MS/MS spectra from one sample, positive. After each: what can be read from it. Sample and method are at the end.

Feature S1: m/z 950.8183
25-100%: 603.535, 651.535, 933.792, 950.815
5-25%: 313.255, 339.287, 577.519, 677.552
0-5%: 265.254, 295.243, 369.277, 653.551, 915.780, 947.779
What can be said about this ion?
triacylglycerol; TG 58:7; C61H104O6; [M+NH4]+. Sum composition; the individual chains are not resolved. tR 10.4 min.
Peaks: 950.815 = C61H108NO6+ (precursor); 933.792 = C61H105O6+ (loss of NH3); 677.552 = C45H73O4+; 651.535 = C43H71O4+; 603.535 = C39H71O4+; 577.519 = C37H69O4+; 295.243 = C22H31+

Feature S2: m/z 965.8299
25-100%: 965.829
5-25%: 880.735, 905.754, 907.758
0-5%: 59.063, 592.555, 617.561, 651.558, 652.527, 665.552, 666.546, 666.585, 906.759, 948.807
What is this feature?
The ion is C61H109N2O6+. This ion alone may not settle the call. tR 10.4 min.
Peaks: 965.829 = C61H109N2O6+ (precursor); 907.758 = C58H101NO6+•; 905.754 = C59H101O6+ (loss of C2H8N2); 880.735 = C56H98NO6+ (loss of C5H11N); 666.585 = C44H76NO3+; 666.546 = C43H72NO4+; 665.552 = C44H73O4+; 652.527 = C42H70NO4+; 617.561 = C39H73N2O3+

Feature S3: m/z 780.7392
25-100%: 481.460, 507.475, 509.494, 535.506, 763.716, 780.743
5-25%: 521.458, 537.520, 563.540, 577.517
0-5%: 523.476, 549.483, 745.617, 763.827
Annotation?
Likely formula C49H94O5 ([M+NH4]+, ion C49H98NO5+). Class: Glycerolipids. tR 10.5 min.
Peaks: 780.743 = C49H98NO5+ (precursor); 763.716 = C49H95O5+ (loss of NH3); 563.540 = C37H71O3+; 537.520 = C35H69O3+; 535.506 = C35H67O3+; 509.494 = C33H65O3+; 507.475 = C33H63O3+; 481.460 = C31H61O3+

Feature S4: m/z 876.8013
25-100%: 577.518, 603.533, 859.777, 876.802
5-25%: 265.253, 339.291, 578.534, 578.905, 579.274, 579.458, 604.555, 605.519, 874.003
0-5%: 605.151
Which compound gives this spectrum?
Level 3: TG 52:2 | C55H102O6 | [M+NH4]+. Sum composition; the individual chains are not resolved. tR 10.6 min.
Peaks: 876.802 = C55H106NO6+ (precursor); 859.777 = C55H103O6+ (loss of NH3); 603.533 = C39H71O4+; 579.458 = C35H63O6+; 577.518 = C37H69O4+; 265.253 = C18H33O+

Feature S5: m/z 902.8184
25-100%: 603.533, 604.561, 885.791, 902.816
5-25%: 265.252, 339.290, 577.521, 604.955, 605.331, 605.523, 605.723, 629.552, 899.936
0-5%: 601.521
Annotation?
Lipid: TG 54:3 (C57H104O6, [M+NH4]+). Only the total of carbons and double bonds is known. tR 10.6 min.
Peaks: 902.816 = C57H108NO6+ (precursor); 885.791 = C57H105O6+ (loss of NH3); 629.552 = C41H73O4+; 603.533 = C39H71O4+; 601.521 = C39H69O4+; 577.521 = C37H69O4+; 339.290 = C21H39O3+; 265.252 = C18H33O+

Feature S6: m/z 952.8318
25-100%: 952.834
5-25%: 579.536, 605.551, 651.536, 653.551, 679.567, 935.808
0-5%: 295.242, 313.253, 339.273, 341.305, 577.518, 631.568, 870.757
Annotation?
triacylglycerol; TG 58:6; C61H106O6; [M+NH4]+. Sum composition; the individual chains are not resolved. tR 10.6 min.
Peaks: 952.834 = C61H110NO6+ (precursor); 935.808 = C61H107O6+ (loss of NH3); 870.757 = C55H100NO6+ (loss of C6H10); 679.567 = C45H75O4+; 653.551 = C43H73O4+; 651.536 = C43H71O4+; 631.568 = C41H75O4+; 605.551 = C39H73O4+; 579.536 = C37H71O4+; 577.518 = C37H69O4+; 341.305 = C21H41O3+; 313.253 = C22H33O+; 295.242 = C22H31+

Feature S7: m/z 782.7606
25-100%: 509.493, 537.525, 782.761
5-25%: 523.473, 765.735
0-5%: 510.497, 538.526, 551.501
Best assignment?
Likely formula C49H96O5 ([M+NH4]+, ion C49H100NO5+). Class: Glycerolipids. tR 10.7 min.
Peaks: 782.761 = C49H100NO5+ (precursor); 765.735 = C49H97O5+ (loss of NH3); 537.525 = C35H69O3+; 509.493 = C33H65O3+

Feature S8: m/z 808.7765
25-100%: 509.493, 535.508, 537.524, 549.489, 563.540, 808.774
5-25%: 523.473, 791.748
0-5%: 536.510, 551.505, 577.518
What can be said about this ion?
Likely formula C51H98O5 ([M+NH4]+, ion C51H102NO5+). Class: Glycerolipids. tR 10.7 min.
Peaks: 808.774 = C51H102NO5+ (precursor); 791.748 = C51H99O5+ (loss of NH3); 563.540 = C37H71O3+; 551.505 = C35H67O4+; 537.524 = C35H69O3+; 535.508 = C35H67O3+; 523.473 = C33H63O4+; 509.493 = C33H65O3+

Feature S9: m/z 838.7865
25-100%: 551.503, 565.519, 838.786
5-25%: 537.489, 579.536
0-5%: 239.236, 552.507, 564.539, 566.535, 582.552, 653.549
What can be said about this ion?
Lipid: TG 49:0 (C52H100O6, [M+NH4]+). Only the total of carbons and double bonds is known. tR 10.7 min.
Peaks: 838.786 = C52H104NO6+ (precursor); 579.536 = C37H71O4+; 565.519 = C36H69O4+; 551.503 = C35H67O4+; 537.489 = C34H65O4+

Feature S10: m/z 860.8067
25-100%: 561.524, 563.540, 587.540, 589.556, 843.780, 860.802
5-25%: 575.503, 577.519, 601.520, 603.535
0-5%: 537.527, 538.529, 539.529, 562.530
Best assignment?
Likely formula C55H102O5 ([M+NH4]+, ion C55H106NO5+). Class: Glycerolipids. tR 10.7 min.
Peaks: 860.802 = C55H106NO5+ (precursor); 843.780 = C55H103O5+ (loss of NH3); 603.535 = C39H71O4+; 589.556 = C39H73O3+; 587.540 = C39H71O3+; 577.519 = C37H69O4+; 575.503 = C37H67O4+; 563.540 = C37H71O3+; 561.524 = C37H69O3+

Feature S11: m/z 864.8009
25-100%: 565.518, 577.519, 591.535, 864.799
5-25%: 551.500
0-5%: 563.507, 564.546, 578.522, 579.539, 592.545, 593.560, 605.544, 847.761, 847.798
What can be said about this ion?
triacylglycerol; TG 51:1; C54H102O6; [M+NH4]+. tR 10.7 min.
Peaks: 864.799 = C54H106NO6+ (precursor); 591.535 = C38H71O4+; 577.519 = C37H69O4+; 565.518 = C36H69O4+; 551.500 = C35H67O4+

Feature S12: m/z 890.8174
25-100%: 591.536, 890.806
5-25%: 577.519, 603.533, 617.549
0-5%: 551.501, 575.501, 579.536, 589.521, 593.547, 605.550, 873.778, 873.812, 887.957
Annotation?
Lipid: TG 53:2 (C56H104O6, [M+NH4]+). Sum composition; the individual chains are not resolved. tR 10.7 min.
Peaks: 890.806 = C56H108NO6+ (precursor); 617.549 = C40H73O4+; 605.550 = C39H73O4+; 603.533 = C39H71O4+; 591.536 = C38H71O4+; 589.521 = C38H69O4+; 577.519 = C37H69O4+

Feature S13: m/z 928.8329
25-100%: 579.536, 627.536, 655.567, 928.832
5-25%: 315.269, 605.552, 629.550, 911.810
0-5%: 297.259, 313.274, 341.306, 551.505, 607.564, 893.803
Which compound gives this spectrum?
Lipid: TG 56:4 (C59H106O6, [M+NH4]+). Only the total of carbons and double bonds is known. tR 10.7 min.
Peaks: 928.832 = C59H110NO6+ (precursor); 911.810 = C59H107O6+ (loss of NH3); 655.567 = C43H75O4+; 629.550 = C41H73O4+; 627.536 = C41H71O4+; 607.564 = C39H75O4+; 605.552 = C39H73O4+; 579.536 = C37H71O4+; 551.505 = C35H67O4+; 341.306 = C21H41O3+; 315.269 = C22H35O+; 313.274 = C19H37O3+; 297.259 = C22H33+

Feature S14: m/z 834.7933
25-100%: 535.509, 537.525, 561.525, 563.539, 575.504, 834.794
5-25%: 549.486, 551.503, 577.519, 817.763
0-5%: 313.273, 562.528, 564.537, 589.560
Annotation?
Likely formula C53H100O5 ([M+NH4]+, ion C53H104NO5+). Class: Glycerolipids. tR 10.8 min.
Peaks: 834.794 = C53H104NO5+ (precursor); 817.763 = C53H101O5+ (loss of NH3); 577.519 = C37H69O4+; 563.539 = C37H71O3+; 561.525 = C37H69O3+; 551.503 = C35H67O4+; 549.486 = C35H65O4+; 537.525 = C35H69O3+; 535.509 = C35H67O3+

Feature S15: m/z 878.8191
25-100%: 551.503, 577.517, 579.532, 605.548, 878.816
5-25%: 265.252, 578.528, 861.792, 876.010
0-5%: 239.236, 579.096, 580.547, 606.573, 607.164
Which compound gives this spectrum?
Level 3: TG 52:1 | C55H104O6 | [M+NH4]+. tR 10.8 min.
Peaks: 878.816 = C55H108NO6+ (precursor); 861.792 = C55H105O6+ (loss of NH3); 605.548 = C39H73O4+; 579.532 = C37H71O4+; 577.517 = C37H69O4+; 551.503 = C35H67O4+; 265.252 = C18H33O+

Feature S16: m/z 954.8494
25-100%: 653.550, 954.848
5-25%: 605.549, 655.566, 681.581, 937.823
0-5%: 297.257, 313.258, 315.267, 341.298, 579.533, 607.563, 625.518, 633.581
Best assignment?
Lipid: TG 58:5 (C61H108O6, [M+NH4]+). tR 10.8 min.
Peaks: 954.848 = C61H112NO6+ (precursor); 937.823 = C61H109O6+ (loss of NH3); 681.581 = C45H77O4+; 655.566 = C43H75O4+; 653.550 = C43H73O4+; 633.581 = C41H77O4+; 607.563 = C39H75O4+; 605.549 = C39H73O4+; 579.533 = C37H71O4+; 315.267 = C22H35O+; 297.257 = C22H33+

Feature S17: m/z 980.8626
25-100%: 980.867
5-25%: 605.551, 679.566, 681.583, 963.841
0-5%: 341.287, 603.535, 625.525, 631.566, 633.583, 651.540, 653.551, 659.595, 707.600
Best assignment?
Lipid: TG 60:6 (C63H110O6, [M+NH4]+). Sum composition; the individual chains are not resolved. tR 10.8 min.
Peaks: 980.867 = C63H114NO6+ (precursor); 963.841 = C63H111O6+ (loss of NH3); 707.600 = C47H79O4+; 681.583 = C45H77O4+; 679.566 = C45H75O4+; 659.595 = C43H79O4+; 653.551 = C43H73O4+; 633.583 = C41H77O4+; 631.566 = C41H75O4+; 605.551 = C39H73O4+; 603.535 = C39H71O4+

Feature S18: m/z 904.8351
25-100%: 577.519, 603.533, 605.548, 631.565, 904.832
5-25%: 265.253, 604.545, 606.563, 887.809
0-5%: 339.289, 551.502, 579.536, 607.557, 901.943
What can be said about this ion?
[M+NH4]+ of TG 54:2, C57H106O6 (rule-based lipid annotation). Sum composition; the individual chains are not resolved. tR 10.8 min.
Peaks: 904.832 = C57H110NO6+ (precursor); 887.809 = C57H107O6+ (loss of NH3); 631.565 = C41H75O4+; 605.548 = C39H73O4+; 603.533 = C39H71O4+; 577.519 = C37H69O4+; 265.253 = C18H33O+

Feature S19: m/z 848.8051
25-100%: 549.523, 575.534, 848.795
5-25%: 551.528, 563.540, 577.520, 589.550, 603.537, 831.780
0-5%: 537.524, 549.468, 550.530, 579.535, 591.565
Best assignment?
Likely formula C54H102O5 ([M+NH4]+, ion C54H106NO5+). Class: Glycerolipids. tR 10.9 min.
Peaks: 831.780 = C54H103O5+ (loss of NH3); 577.520 = C37H69O4+; 563.540 = C37H71O3+; 549.523 = C36H69O3+

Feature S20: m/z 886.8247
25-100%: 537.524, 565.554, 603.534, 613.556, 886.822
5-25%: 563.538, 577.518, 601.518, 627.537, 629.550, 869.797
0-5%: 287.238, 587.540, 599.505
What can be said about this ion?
Tentative composition C57H108NO5+. tR 10.9 min.
Peaks: 886.822 = C57H108NO5+ (precursor); 869.797 = C57H105O5+ (loss of NH3); 629.550 = C41H73O4+; 613.556 = C41H73O3+; 603.534 = C39H71O4+; 601.518 = C39H69O4+; 587.540 = C39H71O3+; 577.518 = C37H69O4+; 565.554 = C37H73O3+; 563.538 = C37H71O3+; 537.524 = C35H69O3+; 287.238 = C20H31O+

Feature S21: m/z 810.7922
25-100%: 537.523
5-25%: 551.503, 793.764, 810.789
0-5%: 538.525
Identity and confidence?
Tentative composition C51H104NO5+. tR 10.9 min.
Peaks: 810.789 = C51H104NO5+ (precursor); 793.764 = C51H101O5+ (loss of NH3); 537.523 = C35H69O3+

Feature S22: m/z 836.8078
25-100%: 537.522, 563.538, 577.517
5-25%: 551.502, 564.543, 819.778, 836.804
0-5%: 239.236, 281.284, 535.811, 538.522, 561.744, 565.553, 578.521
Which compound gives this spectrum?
Tentative composition C53H106NO5+. tR 10.9 min.
Peaks: 836.804 = C53H106NO5+ (precursor); 819.778 = C53H103O5+ (loss of NH3); 563.538 = C37H71O3+; 551.502 = C35H67O4+; 537.522 = C35H69O3+

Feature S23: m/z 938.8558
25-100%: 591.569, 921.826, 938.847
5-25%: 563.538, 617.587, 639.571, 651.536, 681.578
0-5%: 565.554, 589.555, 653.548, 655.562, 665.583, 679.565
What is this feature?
Likely formula C61H108O5 ([M+NH4]+, ion C61H112NO5+). Class: Glycerolipids. tR 11.0 min.
Peaks: 938.847 = C61H112NO5+ (precursor); 921.826 = C61H109O5+ (loss of NH3); 681.578 = C45H77O4+; 665.583 = C45H77O3+; 655.562 = C43H75O4+; 653.548 = C43H73O4+; 639.571 = C43H75O3+; 617.587 = C41H77O3+; 591.569 = C39H75O3+; 589.555 = C39H73O3+; 565.554 = C37H73O3+; 563.538 = C37H71O3+

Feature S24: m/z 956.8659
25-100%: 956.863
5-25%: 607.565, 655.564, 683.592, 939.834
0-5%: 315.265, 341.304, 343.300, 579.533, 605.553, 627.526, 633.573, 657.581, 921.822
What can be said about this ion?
Lipid: TG 58:4 (C61H110O6, [M+NH4]+). Sum composition; the individual chains are not resolved. tR 11.0 min.
Peaks: 956.863 = C61H114NO6+ (precursor); 939.834 = C61H111O6+ (loss of NH3); 657.581 = C43H77O4+; 655.564 = C43H75O4+; 607.565 = C39H75O4+; 605.553 = C39H73O4+; 579.533 = C37H71O4+; 343.300 = C24H39O+

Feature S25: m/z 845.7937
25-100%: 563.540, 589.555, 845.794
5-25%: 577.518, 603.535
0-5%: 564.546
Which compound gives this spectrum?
Tentative composition C55H105O5+. tR 11.0 min.
Peaks: 845.794 = C55H105O5+ (precursor); 603.535 = C39H71O4+; 589.555 = C39H73O3+; 577.518 = C37H69O4+; 563.540 = C37H71O3+

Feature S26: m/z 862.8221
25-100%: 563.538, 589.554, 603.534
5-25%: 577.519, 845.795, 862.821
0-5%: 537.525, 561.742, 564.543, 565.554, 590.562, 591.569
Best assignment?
Tentative composition C55H108NO5+. tR 11.0 min.
Peaks: 862.821 = C55H108NO5+ (precursor); 845.795 = C55H105O5+ (loss of NH3); 589.554 = C39H73O3+; 577.519 = C37H69O4+; 563.538 = C37H71O3+

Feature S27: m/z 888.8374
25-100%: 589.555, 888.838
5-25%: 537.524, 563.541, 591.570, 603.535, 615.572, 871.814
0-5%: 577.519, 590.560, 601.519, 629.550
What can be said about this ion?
Tentative composition C57H110NO5+. tR 11.0 min.
Peaks: 888.838 = C57H110NO5+ (precursor); 871.814 = C57H107O5+ (loss of NH3); 615.572 = C41H75O3+; 603.535 = C39H71O4+; 591.570 = C39H75O3+; 589.555 = C39H73O3+; 563.541 = C37H71O3+; 537.524 = C35H69O3+

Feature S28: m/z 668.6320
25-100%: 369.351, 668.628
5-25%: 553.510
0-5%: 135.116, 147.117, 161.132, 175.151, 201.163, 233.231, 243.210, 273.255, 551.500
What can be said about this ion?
Level 3: CE 18:1 | C45H78O2 | [M+NH4]+. Double-bond position and branching are not determined. tR 11.0 min.
Peaks: 668.628 = C45H82NO2+ (precursor); 369.351 = C27H45+

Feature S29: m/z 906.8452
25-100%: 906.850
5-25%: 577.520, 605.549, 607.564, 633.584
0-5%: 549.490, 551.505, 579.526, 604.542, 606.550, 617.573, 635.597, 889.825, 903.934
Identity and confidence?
triacylglycerol; TG 54:1; C57H108O6; [M+NH4]+. tR 11.1 min.
Peaks: 906.850 = C57H112NO6+ (precursor); 889.825 = C57H109O6+ (loss of NH3); 635.597 = C41H79O4+; 633.584 = C41H77O4+; 617.573 = C37H77O6+; 607.564 = C39H75O4+; 605.549 = C39H73O4+; 577.520 = C37H69O4+; 551.505 = C35H67O4+; 549.490 = C35H65O4+

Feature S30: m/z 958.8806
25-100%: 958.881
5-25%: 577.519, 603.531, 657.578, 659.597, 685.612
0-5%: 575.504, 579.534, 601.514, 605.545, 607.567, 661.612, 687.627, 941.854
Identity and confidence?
Lipid: TG 58:3 (C61H112O6, [M+NH4]+). Sum composition; the individual chains are not resolved. tR 11.1 min.
Peaks: 958.881 = C61H116NO6+ (precursor); 941.854 = C61H113O6+ (loss of NH3); 687.627 = C45H83O4+; 685.612 = C45H81O4+; 661.612 = C43H81O4+; 659.597 = C43H79O4+; 657.578 = C43H77O4+; 607.567 = C39H75O4+; 603.531 = C39H71O4+; 579.534 = C37H71O4+; 577.519 = C37H69O4+; 575.504 = C37H67O4+

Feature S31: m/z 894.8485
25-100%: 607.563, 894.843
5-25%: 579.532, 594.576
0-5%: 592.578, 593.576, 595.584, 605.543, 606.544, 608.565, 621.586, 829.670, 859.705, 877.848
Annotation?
Level 3: TG 53:0 | C56H108O6 | [M+NH4]+. Only the total of carbons and double bonds is known. tR 11.2 min.
Peaks: 894.843 = C56H112NO6+ (precursor); 607.563 = C39H75O4+; 579.532 = C37H71O4+

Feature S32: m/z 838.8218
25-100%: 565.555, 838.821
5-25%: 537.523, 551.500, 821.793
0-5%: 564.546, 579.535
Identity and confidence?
Tentative composition C53H108NO5+. tR 11.2 min.
Peaks: 838.821 = C53H108NO5+ (precursor); 821.793 = C53H105O5+ (loss of NH3); 565.555 = C37H73O3+; 537.523 = C35H69O3+

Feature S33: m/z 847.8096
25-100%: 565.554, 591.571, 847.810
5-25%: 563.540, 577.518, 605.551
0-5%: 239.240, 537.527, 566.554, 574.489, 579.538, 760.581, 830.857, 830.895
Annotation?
Likely formula C55H106O5 ([M+H]+, ion C55H107O5+). Class: Glycerolipids. tR 11.2 min.
Peaks: 847.810 = C55H107O5+ (precursor); 605.551 = C39H73O4+; 591.571 = C39H75O3+; 577.518 = C37H69O4+; 565.554 = C37H73O3+; 563.540 = C37H71O3+; 537.527 = C35H69O3+

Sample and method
Source: Mus musculus
Sample metadata: method: QTOF positive mode; genotype: wild type; treatment: palmitate + oleate; material: macrophages
Study: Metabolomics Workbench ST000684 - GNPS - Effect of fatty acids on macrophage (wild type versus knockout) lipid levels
